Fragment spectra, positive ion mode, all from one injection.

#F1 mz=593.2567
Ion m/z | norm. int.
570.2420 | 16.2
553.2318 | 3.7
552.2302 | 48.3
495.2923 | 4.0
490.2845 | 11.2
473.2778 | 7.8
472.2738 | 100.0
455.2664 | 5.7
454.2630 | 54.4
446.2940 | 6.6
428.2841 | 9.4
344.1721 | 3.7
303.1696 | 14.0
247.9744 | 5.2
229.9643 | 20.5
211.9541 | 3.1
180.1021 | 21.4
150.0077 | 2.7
Unknown. RT 4.2 min.

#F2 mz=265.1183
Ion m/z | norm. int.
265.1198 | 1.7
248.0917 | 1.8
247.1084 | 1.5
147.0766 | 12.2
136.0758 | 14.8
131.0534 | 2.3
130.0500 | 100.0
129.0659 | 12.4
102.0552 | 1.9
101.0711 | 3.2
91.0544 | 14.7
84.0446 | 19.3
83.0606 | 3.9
Phenylacetylglutamine, C13H16N2O4, [M+H]+, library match (level 2). SMILES NC(=O)CCC(NC(=O)Cc1ccccc1)C(=O)O A positional isomer or stereoisomer could give the same spectrum. Belongs to Carboxylic acids and derivatives. RT 4.7 min.
Peak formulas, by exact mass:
- 265.1198: precursor
- 248.0917: C13H14NO4+
- 247.1084: C13H15N2O3+
- 147.0766: C5H11N2O3+ (*NC(CCC(N)=O)C(=O)O)
- 136.0758: C8H10NO+ (*NC(=O)Cc1ccccc1)
- 130.0500: C5H8NO3+ (*C(CCC(N)=O)C(=O)O)
- 129.0659: C5H9N2O2+
- 102.0552: C4H8NO2+
- 101.0711: C4H9N2O+
- 91.0544: C7H7+ benzyl/tropylium
- 84.0446: C4H6NO+
- 83.0606: C4H7N2+

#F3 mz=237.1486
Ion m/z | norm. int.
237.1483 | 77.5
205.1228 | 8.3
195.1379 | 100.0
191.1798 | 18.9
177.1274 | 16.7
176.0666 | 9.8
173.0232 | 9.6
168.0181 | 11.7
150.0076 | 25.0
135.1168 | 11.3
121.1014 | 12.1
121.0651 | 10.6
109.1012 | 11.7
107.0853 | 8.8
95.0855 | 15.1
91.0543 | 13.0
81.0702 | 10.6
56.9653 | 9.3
Ion formula C14H21O3+; adduct and structure open. RT 4.8 min.
Peak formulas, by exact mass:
- 237.1483: precursor
- 205.1228: C13H17O2+
- 195.1379: C12H19O2+
- 177.1274: C12H17O+
- 135.1168: C10H15+
- 121.1014: C9H13+
- 121.0651: C8H9O+
- 109.1012: C8H13+
- 107.0853: C8H11+
- 95.0855: C7H11+
- 91.0543: C7H7+
- 81.0702: C6H9+

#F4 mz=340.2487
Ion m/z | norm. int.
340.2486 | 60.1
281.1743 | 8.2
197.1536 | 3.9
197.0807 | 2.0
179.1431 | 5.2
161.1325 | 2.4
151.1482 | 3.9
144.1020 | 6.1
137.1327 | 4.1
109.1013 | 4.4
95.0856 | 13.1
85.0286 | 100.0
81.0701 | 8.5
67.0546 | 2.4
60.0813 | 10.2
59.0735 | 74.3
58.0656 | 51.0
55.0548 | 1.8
Lipid: CAR 12:2 (C19H33NO4, [M+H]+). The chain is known only by its carbons and double bonds. RT 4.3 min.
Peak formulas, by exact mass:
- 340.2486: precursor
- 281.1743: C16H25O4+
- 179.1431: C12H19O+
- 144.1020: C7H14NO2+
- 137.1327: C10H17+
- 109.1013: C8H13+
- 95.0856: C7H11+
- 85.0286: C4H5O2+
- 81.0701: C6H9+
- 60.0813: C3H10N+
- 58.0656: C3H8N+

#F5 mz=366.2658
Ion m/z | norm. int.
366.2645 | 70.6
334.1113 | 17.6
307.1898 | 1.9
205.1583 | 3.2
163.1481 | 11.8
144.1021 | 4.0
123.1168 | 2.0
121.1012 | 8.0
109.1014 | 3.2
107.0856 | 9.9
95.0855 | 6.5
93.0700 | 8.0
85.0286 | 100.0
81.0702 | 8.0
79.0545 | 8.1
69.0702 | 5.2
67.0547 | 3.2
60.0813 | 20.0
acylcarnitine; CAR 14:3; C21H35NO4; [M+H]+. RT 4.6 min.
Peak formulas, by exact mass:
- 366.2645: precursor
- 163.1481: C12H19+
- 121.1012: C9H13+
- 107.0856: C8H11+
- 95.0855: C7H11+
- 93.0700: C7H9+
- 85.0286: C4H5O2+
- 81.0702: C6H9+
- 79.0545: C6H7+
- 69.0702: C5H9+
- 60.0813: C3H10N+

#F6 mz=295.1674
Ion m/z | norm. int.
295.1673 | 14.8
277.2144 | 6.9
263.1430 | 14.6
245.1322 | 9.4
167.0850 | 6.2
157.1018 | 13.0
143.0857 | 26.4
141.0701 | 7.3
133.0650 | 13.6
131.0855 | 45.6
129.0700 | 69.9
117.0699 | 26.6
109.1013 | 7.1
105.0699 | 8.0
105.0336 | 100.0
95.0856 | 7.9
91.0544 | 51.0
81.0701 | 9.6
Ion formula C20H23O2+; adduct and structure open. RT 4.8 min.
Peak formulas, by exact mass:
- 295.1673: precursor
- 263.1430: C19H19O+
- 245.1322: C19H17+
- 167.0850: C13H11+
- 157.1018: C12H13+
- 143.0857: C11H11+
- 141.0701: C11H9+
- 133.0650: C9H9O+
- 131.0855: C10H11+
- 129.0700: C10H9+
- 117.0699: C9H9+
- 109.1013: C8H13+
- 105.0699: C8H9+
- 105.0336: C7H5O+
- 95.0856: C7H11+
- 91.0544: C7H7+
- 81.0701: C6H9+

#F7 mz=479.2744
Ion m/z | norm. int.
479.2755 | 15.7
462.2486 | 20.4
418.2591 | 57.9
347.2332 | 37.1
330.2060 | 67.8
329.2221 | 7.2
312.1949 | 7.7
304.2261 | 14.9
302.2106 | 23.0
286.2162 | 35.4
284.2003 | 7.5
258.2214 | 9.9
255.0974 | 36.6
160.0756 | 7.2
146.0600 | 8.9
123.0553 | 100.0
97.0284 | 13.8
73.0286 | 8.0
Ion formula C25H39N2O7+; adduct and structure open. RT 4.1 min.
Peak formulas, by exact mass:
- 479.2755: precursor
- 462.2486: C25H36NO7+
- 418.2591: C24H36NO5+
- 347.2332: C20H31N2O3+
- 330.2060: C20H28NO3+
- 329.2221: C20H29N2O2+
- 312.1949: C20H26NO2+
- 304.2261: C19H30NO2+
- 302.2106: C19H28NO2+
- 286.2162: C19H28NO+
- 284.2003: C19H26NO+
- 258.2214: C18H28N+
- 255.0974: C11H15N2O5+
- 160.0756: C10H10NO+
- 146.0600: C9H8NO+
- 123.0553: C6H7N2O+
- 97.0284: C5H5O2+
- 73.0286: C3H5O2+

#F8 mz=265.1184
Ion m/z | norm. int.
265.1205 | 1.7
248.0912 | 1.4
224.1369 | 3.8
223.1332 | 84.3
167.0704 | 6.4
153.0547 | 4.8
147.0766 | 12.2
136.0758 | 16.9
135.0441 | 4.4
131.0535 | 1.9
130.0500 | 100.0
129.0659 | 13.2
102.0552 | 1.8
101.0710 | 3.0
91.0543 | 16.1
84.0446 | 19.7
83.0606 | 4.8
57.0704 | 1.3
[M+H]+ of C13H16N2O4: Phenylacetylglutamine, NC(=O)CCC(NC(=O)Cc1ccccc1)C(=O)O. Class: Carboxylic acids and derivatives. RT 5.1 min.
Peak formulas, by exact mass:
- 265.1205: precursor
- 167.0704: C9H11O3+
- 153.0547: C8H9O3+
- 147.0766: C5H11N2O3+ (*NC(CCC(N)=O)C(=O)O)
- 136.0758: C8H10NO+ (*NC(=O)Cc1ccccc1)
- 135.0441: C8H7O2+
- 130.0500: C5H8NO3+ (*C(CCC(N)=O)C(=O)O)
- 129.0659: C5H9N2O2+
- 91.0543: C7H7+ benzyl/tropylium
- 84.0446: C4H6NO+
- 83.0606: C4H7N2+
Possible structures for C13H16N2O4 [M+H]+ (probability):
- Phenylacetylglutamine, NC(=O)CCC(NC(=O)Cc1ccccc1)C(=O)O 0.91
- none of these 0.09

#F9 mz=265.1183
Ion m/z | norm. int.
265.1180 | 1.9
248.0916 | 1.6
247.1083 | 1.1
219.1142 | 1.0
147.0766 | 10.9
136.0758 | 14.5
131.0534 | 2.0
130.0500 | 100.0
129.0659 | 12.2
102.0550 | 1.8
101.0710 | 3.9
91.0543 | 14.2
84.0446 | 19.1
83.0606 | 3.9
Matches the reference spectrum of Phenylacetylglutamine. Formula C13H16N2O4, ion [M+H]+, structure NC(=O)CCC(NC(=O)Cc1ccccc1)C(=O)O. Belongs to Carboxylic acids and derivatives. RT 4.5 min.
Peak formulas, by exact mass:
- 265.1180: precursor
- 248.0916: C13H14NO4+
- 247.1083: C13H15N2O3+
- 219.1142: C12H15N2O2+
- 147.0766: C5H11N2O3+ (*NC(CCC(N)=O)C(=O)O)
- 136.0758: C8H10NO+ (*NC(=O)Cc1ccccc1)
- 130.0500: C5H8NO3+ (*C(CCC(N)=O)C(=O)O)
- 129.0659: C5H9N2O2+
- 102.0550: C4H8NO2+
- 101.0710: C4H9N2O+
- 91.0543: C7H7+ benzyl/tropylium
- 84.0446: C4H6NO+
- 83.0606: C4H7N2+

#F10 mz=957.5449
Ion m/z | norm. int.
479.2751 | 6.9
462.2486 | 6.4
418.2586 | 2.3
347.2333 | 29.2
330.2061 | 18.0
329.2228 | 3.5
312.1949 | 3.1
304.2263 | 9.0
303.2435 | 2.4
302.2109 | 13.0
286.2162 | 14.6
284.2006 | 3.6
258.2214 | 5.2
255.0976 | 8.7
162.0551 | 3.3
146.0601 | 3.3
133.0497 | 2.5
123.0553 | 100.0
Unknown. RT 4.4 min.

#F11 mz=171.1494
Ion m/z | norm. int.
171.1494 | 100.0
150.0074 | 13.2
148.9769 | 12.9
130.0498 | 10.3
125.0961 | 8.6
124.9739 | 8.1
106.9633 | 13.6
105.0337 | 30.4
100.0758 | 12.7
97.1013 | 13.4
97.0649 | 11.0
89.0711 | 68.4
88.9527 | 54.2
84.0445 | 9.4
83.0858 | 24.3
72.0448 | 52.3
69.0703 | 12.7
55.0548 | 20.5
C9H19N2O+; most likely C9H18N2O as [M+H]+. No structure assigned. RT 4.6 min.
Peak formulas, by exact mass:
- 171.1494: precursor
- 125.0961: C8H13O+
- 100.0758: C5H10NO+
- 97.1013: C7H13+
- 97.0649: C6H9O+
- 89.0711: C3H9N2O+
- 84.0445: C4H6NO+
- 83.0858: C6H11+
- 72.0448: C3H6NO+
- 69.0703: C5H9+
- 55.0548: C4H7+

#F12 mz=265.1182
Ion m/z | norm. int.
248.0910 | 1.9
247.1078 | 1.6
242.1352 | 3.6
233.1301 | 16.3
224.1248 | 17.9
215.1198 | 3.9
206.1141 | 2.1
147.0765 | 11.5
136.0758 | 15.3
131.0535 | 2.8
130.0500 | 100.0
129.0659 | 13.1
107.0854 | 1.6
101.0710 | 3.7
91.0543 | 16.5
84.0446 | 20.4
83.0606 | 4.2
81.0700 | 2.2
Neutral formula C13H16N2O4 ([M+H]+); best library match Phenylacetylglutamine, SMILES NC(=O)CCC(NC(=O)Cc1ccccc1)C(=O)O. A positional isomer or stereoisomer could give the same spectrum. (Organic acids and derivatives / Carboxylic acids and derivatives). RT 4.3 min.
Peak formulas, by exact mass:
- 248.0910: C13H14NO4+
- 247.1078: C13H15N2O3+
- 147.0765: C5H11N2O3+ (*NC(CCC(N)=O)C(=O)O)
- 136.0758: C8H10NO+ (*NC(=O)Cc1ccccc1)
- 130.0500: C5H8NO3+ (*C(CCC(N)=O)C(=O)O)
- 129.0659: C5H9N2O2+
- 101.0710: C4H9N2O+
- 91.0543: C7H7+ benzyl/tropylium
- 84.0446: C4H6NO+
- 83.0606: C4H7N2+

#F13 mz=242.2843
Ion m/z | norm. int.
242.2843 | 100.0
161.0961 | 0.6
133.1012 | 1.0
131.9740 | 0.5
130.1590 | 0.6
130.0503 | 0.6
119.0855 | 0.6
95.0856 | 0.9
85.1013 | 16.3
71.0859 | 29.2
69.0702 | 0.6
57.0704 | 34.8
Ion formula C16H36N+; adduct and structure open. Class: Organonitrogen compounds. RT 4.8 min.
Peak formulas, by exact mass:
- 242.2843: precursor
- 85.1013: C6H13+
- 71.0859: C5H11+
- 57.0704: C4H9+

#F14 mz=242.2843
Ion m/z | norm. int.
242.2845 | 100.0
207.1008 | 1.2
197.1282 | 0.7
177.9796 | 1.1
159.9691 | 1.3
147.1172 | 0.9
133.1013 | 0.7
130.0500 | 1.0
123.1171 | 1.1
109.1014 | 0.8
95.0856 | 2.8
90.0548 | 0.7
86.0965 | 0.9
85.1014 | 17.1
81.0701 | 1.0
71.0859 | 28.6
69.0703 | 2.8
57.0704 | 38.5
Ion formula C16H36N+; adduct and structure open. Class: Organonitrogen compounds. RT 4.6 min.
Peak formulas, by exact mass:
- 242.2845: precursor
- 85.1014: C6H13+
- 71.0859: C5H11+
- 69.0703: C5H9+
- 57.0704: C4H9+

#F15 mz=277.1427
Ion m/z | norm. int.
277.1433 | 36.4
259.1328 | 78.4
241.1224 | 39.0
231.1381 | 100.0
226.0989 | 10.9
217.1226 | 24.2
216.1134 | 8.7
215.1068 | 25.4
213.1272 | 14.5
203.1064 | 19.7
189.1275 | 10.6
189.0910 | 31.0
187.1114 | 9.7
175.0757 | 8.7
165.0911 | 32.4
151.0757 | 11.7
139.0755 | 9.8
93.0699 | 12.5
C16H21O4+; most likely C16H20O4 as [M+H]+. No structure assigned. RT 4.4 min.
Peak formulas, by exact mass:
- 277.1433: precursor
- 259.1328: C16H19O3+
- 241.1224: C16H17O2+
- 231.1381: C15H19O2+
- 226.0989: C15H14O2+•
- 217.1226: C14H17O2+
- 215.1068: C14H15O2+
- 213.1272: C15H17O+
- 203.1064: C13H15O2+
- 189.1275: C13H17O+
- 189.0910: C12H13O2+
- 187.1114: C13H15O+
- 175.0757: C11H11O2+
- 165.0911: C10H13O2+
- 151.0757: C9H11O2+
- 139.0755: C8H11O2+
- 93.0699: C7H9+
Possible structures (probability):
- CC1=C(C)C(=O)C(CCC2(C)CCC(=O)O2)=C(C)C1=O as [M+H]+ 0.21
- CC(=CCC1=C(C)C(=O)C(C)=C(C)C1=O)CCC(=O)O as [M+H]+ 0.16
- Tocopheronic acid, CC1=C(C)C(=O)C(CCC(C)(O)CCC(=O)O)=C(C)C1=O as [M+H-H2O]+ 0.07
- none of these 0.56

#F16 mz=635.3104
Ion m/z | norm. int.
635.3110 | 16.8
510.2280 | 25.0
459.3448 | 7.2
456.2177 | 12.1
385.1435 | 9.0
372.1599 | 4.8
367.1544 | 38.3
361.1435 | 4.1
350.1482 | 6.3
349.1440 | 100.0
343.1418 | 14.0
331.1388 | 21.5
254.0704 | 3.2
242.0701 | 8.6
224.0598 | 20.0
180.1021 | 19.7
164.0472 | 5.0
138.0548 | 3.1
No confident match or formula. RT 4.5 min.

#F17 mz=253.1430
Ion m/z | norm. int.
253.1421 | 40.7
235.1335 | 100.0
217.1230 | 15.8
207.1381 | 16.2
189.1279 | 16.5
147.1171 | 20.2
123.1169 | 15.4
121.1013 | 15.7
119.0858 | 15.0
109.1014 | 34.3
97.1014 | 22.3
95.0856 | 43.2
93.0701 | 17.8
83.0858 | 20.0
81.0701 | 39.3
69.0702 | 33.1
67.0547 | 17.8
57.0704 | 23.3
C14H21O4+; most likely C14H20O4 as [M+H]+. No structure assigned. RT 5.2 min.
Peak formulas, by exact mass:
- 253.1421: precursor
- 235.1335: C14H19O3+
- 217.1230: C14H17O2+
- 207.1381: C13H19O2+
- 189.1279: C13H17O+
- 147.1171: C11H15+
- 123.1169: C9H15+
- 121.1013: C9H13+
- 119.0858: C9H11+
- 109.1014: C8H13+
- 97.1014: C7H13+
- 95.0856: C7H11+
- 93.0701: C7H9+
- 83.0858: C6H11+
- 81.0701: C6H9+
- 69.0702: C5H9+
- 67.0547: C5H7+
- 57.0704: C4H9+

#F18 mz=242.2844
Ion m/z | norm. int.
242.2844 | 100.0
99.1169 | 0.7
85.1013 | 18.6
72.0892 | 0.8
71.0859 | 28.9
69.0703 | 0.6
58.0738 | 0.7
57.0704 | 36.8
Ion formula C16H36N+; adduct and structure open. Class: Organonitrogen compounds. RT 5.1 min.
Peak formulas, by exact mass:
- 242.2844: precursor
- 85.1013: C6H13+
- 71.0859: C5H11+
- 57.0704: C4H9+

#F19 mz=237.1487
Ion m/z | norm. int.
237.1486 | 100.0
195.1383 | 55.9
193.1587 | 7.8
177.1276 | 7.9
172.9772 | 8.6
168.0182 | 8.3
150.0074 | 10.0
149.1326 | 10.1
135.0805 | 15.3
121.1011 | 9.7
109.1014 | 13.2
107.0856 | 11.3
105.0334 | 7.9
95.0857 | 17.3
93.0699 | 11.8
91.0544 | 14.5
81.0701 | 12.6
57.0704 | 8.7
Ion formula C14H21O3+; adduct and structure open. RT 5.1 min.
Peak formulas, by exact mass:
- 237.1486: precursor
- 195.1383: C12H19O2+
- 193.1587: C13H21O+
- 177.1276: C12H17O+
- 149.1326: C11H17+
- 135.0805: C9H11O+
- 121.1011: C9H13+
- 109.1014: C8H13+
- 107.0856: C8H11+
- 105.0334: C7H5O+
- 95.0857: C7H11+
- 93.0699: C7H9+
- 91.0544: C7H7+
- 81.0701: C6H9+
- 57.0704: C4H9+

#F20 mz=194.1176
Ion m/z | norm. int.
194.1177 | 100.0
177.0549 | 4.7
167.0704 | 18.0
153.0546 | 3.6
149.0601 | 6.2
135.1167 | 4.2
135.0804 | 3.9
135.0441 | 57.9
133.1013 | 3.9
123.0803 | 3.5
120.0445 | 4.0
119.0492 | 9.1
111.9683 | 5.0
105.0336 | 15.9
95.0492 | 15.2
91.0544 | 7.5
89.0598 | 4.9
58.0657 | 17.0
Ion formula C11H16NO2+; adduct and structure open. RT 5.0 min.
Peak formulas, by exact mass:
- 194.1177: precursor
- 149.0601: C9H9O2+
- 135.1167: C10H15+
- 135.0804: C9H11O+
- 135.0441: C8H7O2+
- 133.1013: C10H13+
- 123.0803: C8H11O+
- 120.0445: C7H6NO+
- 119.0492: C8H7O+
- 105.0336: C7H5O+
- 95.0492: C6H7O+
- 91.0544: C7H7+
- 58.0657: C3H8N+

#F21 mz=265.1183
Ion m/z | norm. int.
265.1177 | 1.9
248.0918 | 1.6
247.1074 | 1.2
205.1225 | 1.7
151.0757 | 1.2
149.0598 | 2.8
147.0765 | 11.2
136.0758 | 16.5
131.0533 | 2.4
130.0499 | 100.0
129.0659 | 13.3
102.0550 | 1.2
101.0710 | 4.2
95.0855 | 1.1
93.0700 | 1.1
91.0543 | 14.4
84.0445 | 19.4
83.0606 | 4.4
C13H16N2O4, seen as [M+H]+. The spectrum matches Phenylacetylglutamine, NC(=O)CCC(NC(=O)Cc1ccccc1)C(=O)O (MSI level 2). Belongs to Organic acids and derivatives > Carboxylic acids and derivatives. RT 4.1 min.
Peak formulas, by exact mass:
- 265.1177: precursor
- 248.0918: C13H14NO4+
- 247.1074: C13H15N2O3+
- 147.0765: C5H11N2O3+ (*NC(CCC(N)=O)C(=O)O)
- 136.0758: C8H10NO+ (*NC(=O)Cc1ccccc1)
- 130.0499: C5H8NO3+ (*C(CCC(N)=O)C(=O)O)
- 129.0659: C5H9N2O2+
- 102.0550: C4H8NO2+
- 101.0710: C4H9N2O+
- 91.0543: C7H7+ benzyl/tropylium
- 84.0445: C4H6NO+
- 83.0606: C4H7N2+

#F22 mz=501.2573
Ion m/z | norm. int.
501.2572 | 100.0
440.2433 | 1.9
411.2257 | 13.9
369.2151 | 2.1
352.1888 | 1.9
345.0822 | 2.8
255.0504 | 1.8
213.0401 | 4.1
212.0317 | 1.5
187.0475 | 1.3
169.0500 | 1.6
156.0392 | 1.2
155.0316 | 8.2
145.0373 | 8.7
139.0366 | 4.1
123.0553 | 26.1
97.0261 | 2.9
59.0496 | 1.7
Unassigned. RT 4.3 min.

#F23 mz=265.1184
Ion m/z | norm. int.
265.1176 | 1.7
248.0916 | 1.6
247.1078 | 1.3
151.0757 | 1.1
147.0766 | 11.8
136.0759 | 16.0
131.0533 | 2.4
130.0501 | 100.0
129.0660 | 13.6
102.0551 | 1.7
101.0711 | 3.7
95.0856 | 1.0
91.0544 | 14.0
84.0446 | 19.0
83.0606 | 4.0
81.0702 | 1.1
Phenylacetylglutamine, C13H16N2O4, [M+H]+, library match (level 2). SMILES NC(=O)CCC(NC(=O)Cc1ccccc1)C(=O)O. Belongs to Carboxylic acids and derivatives. RT 3.9 min.
Peak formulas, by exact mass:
- 265.1176: precursor
- 248.0916: C13H14NO4+
- 247.1078: C13H15N2O3+
- 147.0766: C5H11N2O3+ (*NC(CCC(N)=O)C(=O)O)
- 136.0759: C8H10NO+ (*NC(=O)Cc1ccccc1)
- 130.0501: C5H8NO3+ (*C(CCC(N)=O)C(=O)O)
- 129.0660: C5H9N2O2+
- 102.0551: C4H8NO2+
- 101.0711: C4H9N2O+
- 91.0544: C7H7+ benzyl/tropylium
- 84.0446: C4H6NO+
- 83.0606: C4H7N2+

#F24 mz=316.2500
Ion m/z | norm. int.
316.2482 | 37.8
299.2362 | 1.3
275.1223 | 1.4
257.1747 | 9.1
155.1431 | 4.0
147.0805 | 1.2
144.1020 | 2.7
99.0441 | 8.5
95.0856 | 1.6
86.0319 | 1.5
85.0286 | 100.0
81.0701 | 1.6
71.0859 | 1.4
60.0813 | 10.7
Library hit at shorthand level: CAR 10:0 | C17H33NO4 | [M+H]+. Branching and the place of the chain on the backbone are not determined. Compound class: acylcarnitine. RT 4.1 min.
Peak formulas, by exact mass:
- 316.2482: precursor
- 257.1747: C14H25O4+
- 155.1431: C10H19O+
- 144.1020: C7H14NO2+
- 95.0856: C7H11+
- 85.0286: C4H5O2+
- 81.0701: C6H9+
- 71.0859: C5H11+
- 60.0813: C3H10N+

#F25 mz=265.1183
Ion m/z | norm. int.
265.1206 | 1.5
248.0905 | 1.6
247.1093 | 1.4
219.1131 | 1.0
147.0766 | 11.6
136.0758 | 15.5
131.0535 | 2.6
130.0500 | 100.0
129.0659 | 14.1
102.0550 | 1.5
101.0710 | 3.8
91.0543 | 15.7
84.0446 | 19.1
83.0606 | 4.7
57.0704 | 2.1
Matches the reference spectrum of Phenylacetylglutamine. Formula C13H16N2O4, ion [M+H]+, structure NC(=O)CCC(NC(=O)Cc1ccccc1)C(=O)O. Regioisomers cannot be ruled out by MS2. Class: Organic acids and derivatives > Carboxylic acids and derivatives. RT 4.9 min.
Peak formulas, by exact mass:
- 265.1206: precursor
- 248.0905: C13H14NO4+
- 247.1093: C13H15N2O3+
- 219.1131: C12H15N2O2+
- 147.0766: C5H11N2O3+ (*NC(CCC(N)=O)C(=O)O)
- 136.0758: C8H10NO+ (*NC(=O)Cc1ccccc1)
- 130.0500: C5H8NO3+ (*C(CCC(N)=O)C(=O)O)
- 129.0659: C5H9N2O2+
- 102.0550: C4H8NO2+
- 101.0710: C4H9N2O+
- 91.0543: C7H7+ benzyl/tropylium
- 84.0446: C4H6NO+
- 83.0606: C4H7N2+

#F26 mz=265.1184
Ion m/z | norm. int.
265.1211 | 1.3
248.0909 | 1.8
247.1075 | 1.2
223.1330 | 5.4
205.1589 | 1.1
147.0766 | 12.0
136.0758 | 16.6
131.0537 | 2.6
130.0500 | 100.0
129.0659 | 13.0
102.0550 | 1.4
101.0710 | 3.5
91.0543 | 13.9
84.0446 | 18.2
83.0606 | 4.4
[M+H]+ of Phenylacetylglutamine (C13H16N2O4); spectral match. C(=O)(O)C(CCC(N)=O)NC(=O)Cc1ccccc1 Regioisomers cannot be ruled out by MS2. Class: Organic acids and derivatives > Carboxylic acids and derivatives. RT 5.2 min.
Peak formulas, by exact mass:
- 265.1211: precursor
- 248.0909: C13H14NO4+
- 247.1075: C13H15N2O3+
- 147.0766: C5H11N2O3+ (*NC(CCC(N)=O)C(=O)O)
- 136.0758: C8H10NO+ (*NC(=O)Cc1ccccc1)
- 130.0500: C5H8NO3+ (*C(CCC(N)=O)C(=O)O)
- 129.0659: C5H9N2O2+
- 102.0550: C4H8NO2+
- 101.0710: C4H9N2O+
- 91.0543: C7H7+ benzyl/tropylium
- 84.0446: C4H6NO+
- 83.0606: C4H7N2+

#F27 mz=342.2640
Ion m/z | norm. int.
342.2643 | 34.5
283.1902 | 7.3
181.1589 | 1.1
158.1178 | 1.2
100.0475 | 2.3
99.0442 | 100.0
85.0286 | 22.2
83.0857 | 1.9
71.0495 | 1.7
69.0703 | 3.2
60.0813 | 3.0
Ion formula C19H36NO4+; adduct and structure open. Class: Fatty Acyls. RT 4.5 min.
Peak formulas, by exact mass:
- 342.2643: precursor
- 283.1902: C16H27O4+
- 99.0442: C5H7O2+
- 85.0286: C4H5O2+

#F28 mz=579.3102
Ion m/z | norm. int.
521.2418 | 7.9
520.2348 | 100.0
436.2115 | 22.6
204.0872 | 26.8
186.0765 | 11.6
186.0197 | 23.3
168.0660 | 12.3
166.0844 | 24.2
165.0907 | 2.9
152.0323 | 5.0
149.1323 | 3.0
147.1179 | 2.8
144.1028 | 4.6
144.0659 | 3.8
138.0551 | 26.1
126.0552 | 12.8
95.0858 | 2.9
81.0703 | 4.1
No annotation. RT 4.6 min.

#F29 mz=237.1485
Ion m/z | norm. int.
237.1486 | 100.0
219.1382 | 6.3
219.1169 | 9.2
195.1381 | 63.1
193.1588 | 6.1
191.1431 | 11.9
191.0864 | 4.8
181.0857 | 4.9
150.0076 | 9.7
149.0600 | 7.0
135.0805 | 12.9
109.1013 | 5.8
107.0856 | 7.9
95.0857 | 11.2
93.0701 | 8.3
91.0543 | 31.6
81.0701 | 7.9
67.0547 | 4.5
Ion formula C14H21O3+; adduct and structure open. RT 4.4 min.
Peak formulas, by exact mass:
- 237.1486: precursor
- 219.1382: C14H19O2+
- 195.1381: C12H19O2+
- 193.1588: C13H21O+
- 191.1431: C13H19O+
- 181.0857: C10H13O3+
- 149.0600: C9H9O2+
- 135.0805: C9H11O+
- 109.1013: C8H13+
- 107.0856: C8H11+
- 95.0857: C7H11+
- 93.0701: C7H9+
- 91.0543: C7H7+
- 81.0701: C6H9+
- 67.0547: C5H7+

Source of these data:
Source: Homo sapiens
Acquired on: Q Exactive
Study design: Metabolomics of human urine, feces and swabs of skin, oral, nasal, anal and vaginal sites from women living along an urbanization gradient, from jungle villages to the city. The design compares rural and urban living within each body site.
Method: C18 positive ESI, Q Exactive
Extract: methanol
Clinical group: healthy
Material: urine
Data set: Amerindians UrbanizationGradient
Keywords: feces, urine, skin, urban
